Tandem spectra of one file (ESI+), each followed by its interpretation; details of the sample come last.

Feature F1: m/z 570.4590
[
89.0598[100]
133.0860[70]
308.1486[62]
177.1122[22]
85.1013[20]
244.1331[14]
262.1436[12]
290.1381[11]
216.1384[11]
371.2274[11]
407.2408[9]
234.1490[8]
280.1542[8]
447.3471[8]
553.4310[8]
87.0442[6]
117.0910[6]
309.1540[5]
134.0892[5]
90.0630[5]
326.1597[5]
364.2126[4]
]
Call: C29H64NO9+; most likely C29H60O9 as [M+NH4]+. No structure assigned. RT 5.5 min.
Possible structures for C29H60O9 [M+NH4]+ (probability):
  CCCCCCCCCCCCCOCCOCCOCCOCCOCCOCCOCCOCCO: 0.11
  CCCCCCCCCCCC(C)OCCOCCOCCOCCOCCOCCOCCOCCO: 0.08
  something else: 0.81

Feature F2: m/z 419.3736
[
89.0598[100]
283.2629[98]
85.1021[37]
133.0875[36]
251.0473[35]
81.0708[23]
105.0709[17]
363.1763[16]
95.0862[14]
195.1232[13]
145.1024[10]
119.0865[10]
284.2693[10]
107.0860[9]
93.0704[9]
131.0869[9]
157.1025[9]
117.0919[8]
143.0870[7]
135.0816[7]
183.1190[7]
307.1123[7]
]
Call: Ion formula C24H51O5+; adduct and structure open. This ion alone may not settle the call. RT 6.0 min.

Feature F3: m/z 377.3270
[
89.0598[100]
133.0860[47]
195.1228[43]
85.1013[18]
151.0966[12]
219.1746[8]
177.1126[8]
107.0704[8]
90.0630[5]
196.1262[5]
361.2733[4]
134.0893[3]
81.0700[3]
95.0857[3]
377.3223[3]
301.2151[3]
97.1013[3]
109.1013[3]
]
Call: C21H45O5+; most likely C21H44O5 as [M+H]+. No structure assigned. RT 5.6 min.
Possible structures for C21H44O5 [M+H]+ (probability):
  2-[2-[2-(2-tridecoxyethoxy)ethoxy]ethoxy]ethanol, CCCCCCCCCCCCCOCCOCCOCCOCCO: 0.43
  2-[2-[2-[2-(11-methyldodecoxy)ethoxy]ethoxy]ethoxy]ethanol, CC(C)CCCCCCCCCCOCCOCCOCCOCCO: 0.05
  something else: 0.52

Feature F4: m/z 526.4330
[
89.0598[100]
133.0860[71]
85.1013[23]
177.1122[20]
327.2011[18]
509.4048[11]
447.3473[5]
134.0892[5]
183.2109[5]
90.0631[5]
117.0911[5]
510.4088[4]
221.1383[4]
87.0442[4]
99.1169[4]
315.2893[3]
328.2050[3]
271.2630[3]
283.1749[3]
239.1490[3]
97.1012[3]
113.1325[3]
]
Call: C27H60NO8+; most likely C27H56O8 as [M+NH4]+. No structure assigned. RT 5.5 min.
Possible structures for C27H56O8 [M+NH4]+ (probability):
  CCCCCCCCCCCCCOCCOCCOCCOCCOCCOCCOCCO: 0.19
  CCCCCCCCCCCC(C)OCCOCCOCCOCCOCCOCCOCCO (in silico): 0.10
  something else: 0.71

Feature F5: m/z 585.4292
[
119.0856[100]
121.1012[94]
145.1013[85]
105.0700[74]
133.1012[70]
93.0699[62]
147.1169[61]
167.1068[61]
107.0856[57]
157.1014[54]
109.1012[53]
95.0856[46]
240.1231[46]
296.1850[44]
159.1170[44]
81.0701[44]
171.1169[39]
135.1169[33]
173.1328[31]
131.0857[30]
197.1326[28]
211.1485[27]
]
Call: [M+H]+ of C40H56O3. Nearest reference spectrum Antheraxanthin, CC(C=CC=C(C)C=CC12OC1(C)CC(O)CC2(C)C)=CC=CC=C(C)C=CC=C(C)C=CC1=C(C)CC(O)CC1(C)C; the fit is partial, so an isomer is as likely. RT 6.0 min.

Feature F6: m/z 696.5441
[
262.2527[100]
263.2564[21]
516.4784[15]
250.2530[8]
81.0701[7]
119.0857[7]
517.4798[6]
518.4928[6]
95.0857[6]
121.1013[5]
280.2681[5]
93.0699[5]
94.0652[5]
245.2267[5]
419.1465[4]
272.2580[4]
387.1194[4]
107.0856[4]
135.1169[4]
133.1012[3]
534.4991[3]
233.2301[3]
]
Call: C40H74NO8+; most likely C40H73NO8 as [M+H]+. No structure assigned. Likely class: Sphingolipids. RT 6.3 min.

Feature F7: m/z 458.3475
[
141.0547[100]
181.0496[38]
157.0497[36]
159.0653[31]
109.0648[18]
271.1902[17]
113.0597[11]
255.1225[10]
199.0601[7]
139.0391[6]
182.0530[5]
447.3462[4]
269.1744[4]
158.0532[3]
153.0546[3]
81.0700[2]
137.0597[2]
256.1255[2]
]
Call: Ion formula C25H48NO6+; adduct and structure open. RT 5.9 min.

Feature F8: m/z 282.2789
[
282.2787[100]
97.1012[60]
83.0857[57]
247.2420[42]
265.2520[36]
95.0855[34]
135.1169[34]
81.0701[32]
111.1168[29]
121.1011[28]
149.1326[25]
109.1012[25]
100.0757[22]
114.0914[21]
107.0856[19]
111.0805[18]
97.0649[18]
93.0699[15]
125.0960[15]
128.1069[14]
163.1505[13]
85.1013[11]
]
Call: Ion formula C18H36NO+; adduct and structure open. RT 5.7 min.

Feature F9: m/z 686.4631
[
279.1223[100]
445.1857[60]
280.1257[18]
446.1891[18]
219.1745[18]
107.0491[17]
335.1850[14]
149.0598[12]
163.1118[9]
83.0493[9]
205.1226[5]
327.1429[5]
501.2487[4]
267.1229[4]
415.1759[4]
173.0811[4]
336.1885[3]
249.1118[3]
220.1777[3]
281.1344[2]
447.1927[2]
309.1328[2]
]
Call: C40H64NO8+; most likely C40H60O8 as [M+NH4]+. No structure assigned. RT 5.8 min.
Possible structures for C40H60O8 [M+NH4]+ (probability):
  CC(C)(C)c1cc(CCC(=O)OCC2(COC(=O)CCc3cc(C(C)(C)C)c(O)c(C(C)(C)C)c3)COCOC2)cc(C(C)(C)C)c1O (in silico): 0.19
  CC(COC=O)(COC(=O)CCc1cc(C(C)(C)C)c(O)c(C(C)(C)C)c1)COC(=O)CCc1cc(C(C)(C)C)c(O)c(C(C)(C)C)c1: 0.05
  something else: 0.76

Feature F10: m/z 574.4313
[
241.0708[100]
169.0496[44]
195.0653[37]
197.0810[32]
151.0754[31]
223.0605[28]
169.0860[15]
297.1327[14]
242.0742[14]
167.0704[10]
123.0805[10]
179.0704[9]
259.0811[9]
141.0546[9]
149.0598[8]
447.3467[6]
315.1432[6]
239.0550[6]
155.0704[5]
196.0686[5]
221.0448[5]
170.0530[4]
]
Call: C31H60NO8+; most likely C31H56O8 as [M+NH4]+. No structure assigned. RT 5.9 min.

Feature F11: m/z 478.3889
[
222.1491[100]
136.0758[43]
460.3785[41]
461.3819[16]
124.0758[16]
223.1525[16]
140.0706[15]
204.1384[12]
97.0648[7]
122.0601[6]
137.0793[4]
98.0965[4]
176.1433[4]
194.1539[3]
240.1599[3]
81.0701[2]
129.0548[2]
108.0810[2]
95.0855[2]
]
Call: Ion formula C29H52NO4+; adduct and structure open. RT 6.1 min.

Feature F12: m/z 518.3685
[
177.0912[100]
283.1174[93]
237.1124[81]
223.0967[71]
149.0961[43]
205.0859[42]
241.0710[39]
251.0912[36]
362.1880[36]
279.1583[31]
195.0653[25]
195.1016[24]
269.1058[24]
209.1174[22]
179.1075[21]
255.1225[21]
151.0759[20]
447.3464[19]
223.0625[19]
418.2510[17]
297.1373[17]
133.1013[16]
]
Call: C27H52NO8+; most likely C27H48O8 as [M+NH4]+. No structure assigned. RT 5.7 min.

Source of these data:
Organism: Zea mays
MS platform: Q-Exactive
Study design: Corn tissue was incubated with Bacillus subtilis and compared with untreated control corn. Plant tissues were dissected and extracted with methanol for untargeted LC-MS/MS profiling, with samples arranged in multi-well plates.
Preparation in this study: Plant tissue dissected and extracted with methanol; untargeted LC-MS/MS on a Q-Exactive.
Treatment: untreated control
Extract: methanol
Material: corn plant tissue
Study: Corn-Bacillus Interaction V
